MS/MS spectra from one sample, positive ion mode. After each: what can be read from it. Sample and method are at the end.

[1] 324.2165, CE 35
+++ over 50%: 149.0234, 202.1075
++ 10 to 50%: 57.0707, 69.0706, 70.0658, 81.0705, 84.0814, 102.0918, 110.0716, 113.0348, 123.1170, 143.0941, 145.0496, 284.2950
Composition C18H30NO4+; not identified further. Confidence 0.96. Retention 148 s.

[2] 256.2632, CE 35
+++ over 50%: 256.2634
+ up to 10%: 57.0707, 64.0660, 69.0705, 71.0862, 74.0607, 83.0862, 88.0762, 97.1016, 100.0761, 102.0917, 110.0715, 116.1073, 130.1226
Fragment formulas: 116.1073 C6H14NO+, 102.0917 C5H12NO+, 88.0762 C4H10NO+, 57.0707 C4H9+. [M+H]+, C16H33NO, CCCCCCCCCCCCCCCC(N)=O, Palmitamide [level 2] The spectrum does not place double bonds or branches. (Fatty Acyls). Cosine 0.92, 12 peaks. Retention 148 s.

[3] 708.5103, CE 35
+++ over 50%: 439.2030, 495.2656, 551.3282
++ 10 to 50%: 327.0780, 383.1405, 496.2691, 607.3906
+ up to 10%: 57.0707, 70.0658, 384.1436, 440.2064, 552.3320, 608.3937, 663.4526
No annotation. Retention 152 s.

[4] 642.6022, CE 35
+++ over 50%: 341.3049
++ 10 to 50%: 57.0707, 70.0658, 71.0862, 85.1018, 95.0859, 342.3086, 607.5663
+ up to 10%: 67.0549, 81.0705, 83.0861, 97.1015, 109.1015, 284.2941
Fragments: 607.5663 C39H75O4+, 341.3049 C21H41O3+, 71.0862 C5H11+, 57.0707 C4H9+. Composition C39H80NO5+; not identified further. Class: Glycerolipids. Confidence 1.00. Retention 157 s.

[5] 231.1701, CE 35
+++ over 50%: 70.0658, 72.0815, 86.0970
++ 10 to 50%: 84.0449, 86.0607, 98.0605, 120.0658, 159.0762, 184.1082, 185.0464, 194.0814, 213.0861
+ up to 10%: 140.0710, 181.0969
Assigned ions: 120.0658 C4H10NO3+, 98.0605 C5H8NO+, 86.0970 C5H12N+, 84.0449 C4H6NO+, 72.0815 C4H10N+, 70.0658 C4H8N+. Composition C11H23N2O3+; not identified further. Class: Carboxylic acids and derivatives. Confidence 0.99. Retention 151 s.
Structure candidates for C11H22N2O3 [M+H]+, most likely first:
- Valylleucine, CC(C)CC(NC(=O)C(N)C(C)C)C(=O)O 10%
- H-Ile-Val-OH, CCC(C)C(N)C(=O)NC(C(=O)O)C(C)C 4%
- Leucylvaline, CC(C)CC(N)C(=O)NC(C(=O)O)C(C)C 4%
- not listed 82%

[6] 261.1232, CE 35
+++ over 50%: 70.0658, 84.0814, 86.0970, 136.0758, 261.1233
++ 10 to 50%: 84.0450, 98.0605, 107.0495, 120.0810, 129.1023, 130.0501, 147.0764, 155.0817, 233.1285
Fragment formulas: 136.0758 C8H10NO+, 70.0658 C4H8N+. Composition C14H17N2O3+; not identified further. Class: Carboxylic acids and derivatives. Confidence 1.00. Retention 148 s.

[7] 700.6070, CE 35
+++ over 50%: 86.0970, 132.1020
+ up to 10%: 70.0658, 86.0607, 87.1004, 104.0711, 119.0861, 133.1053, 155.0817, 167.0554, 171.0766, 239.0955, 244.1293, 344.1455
Fragments: 132.1020 C6H14NO2+, 86.0970 C5H12N+. Formula only (level 4): ion C41H82NO7+; adduct uncertain. Retention 160 s.

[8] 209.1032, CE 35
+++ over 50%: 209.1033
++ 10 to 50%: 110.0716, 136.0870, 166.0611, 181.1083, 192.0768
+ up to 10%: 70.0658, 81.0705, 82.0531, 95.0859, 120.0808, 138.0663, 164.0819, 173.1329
Assigned ions: 181.1083 C8H13N4O+, 110.0716 C5H8N3+. Composition C9H13N4O2+; not identified further. Class: Carboxylic acids and derivatives. Confidence 1.00. Retention 160 s.

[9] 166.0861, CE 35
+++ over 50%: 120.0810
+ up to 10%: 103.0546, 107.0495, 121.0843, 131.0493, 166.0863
Composition C9H12NO2+; not identified further. Class: Carboxylic acids and derivatives. Possibly formed in the source. Confidence 1.00. Retention 151 s.

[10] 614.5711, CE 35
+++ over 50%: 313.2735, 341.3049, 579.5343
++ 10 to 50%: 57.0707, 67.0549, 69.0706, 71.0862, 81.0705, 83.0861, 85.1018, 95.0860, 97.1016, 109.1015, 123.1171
Lipid: DG 16:0_18:0 (C37H72O5, [M+NH4]+). Branching and the place of the chain on the backbone are not determined. Retention 162 s.

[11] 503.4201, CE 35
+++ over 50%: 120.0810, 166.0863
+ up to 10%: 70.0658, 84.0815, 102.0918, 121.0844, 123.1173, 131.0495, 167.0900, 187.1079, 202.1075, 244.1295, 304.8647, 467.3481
Assigned ions: 166.0863 C9H12NO2+, 120.0810 C8H10N+, 102.0918 C5H12NO+, 70.0658 C4H8N+. C31H55N2O3+; most likely C31H51NO3 as [M+NH4]+. No structure assigned. Class: Carboxylic acids and derivatives. Confidence 0.91. Retention 149 s.

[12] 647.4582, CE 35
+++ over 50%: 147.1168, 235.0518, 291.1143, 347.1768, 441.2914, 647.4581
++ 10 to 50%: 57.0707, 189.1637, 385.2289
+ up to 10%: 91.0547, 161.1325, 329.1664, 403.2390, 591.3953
Peaks explained: 347.1768 C20H28O3P+, 291.1143 C16H20O3P+, 147.1168 C11H15+. C42H64O3P+; most likely C42H63O3P as [M+H]+. No structure assigned. Class: Benzene and substituted derivatives. Confidence 0.95. Retention 148 s.
Structure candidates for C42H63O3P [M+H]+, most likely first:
- Irgafos 168, CC(C)(C)c1ccc(OP(Oc2ccc(C(C)(C)C)cc2C(C)(C)C)Oc2ccc(C(C)(C)C)cc2C(C)(C)C)c(C(C)(C)C)c1 30%
- tris(3,5-ditert-butylphenyl) phosphite, CC(C)(C)c1cc(OP(Oc2cc(C(C)(C)C)cc(C(C)(C)C)c2)Oc2cc(C(C)(C)C)cc(C(C)(C)C)c2)cc(C(C)(C)C)c1 7%
- not listed 63%

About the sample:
Sample origin: Bacteroides fragilis
MS platform: Thermo Q-Exactive HF
This injection: treatment: 13C-labelled inulin tracer; strain: ATCC 25285; method: HILIC-HRMS; material: microbial cells; time: 24 h
Title: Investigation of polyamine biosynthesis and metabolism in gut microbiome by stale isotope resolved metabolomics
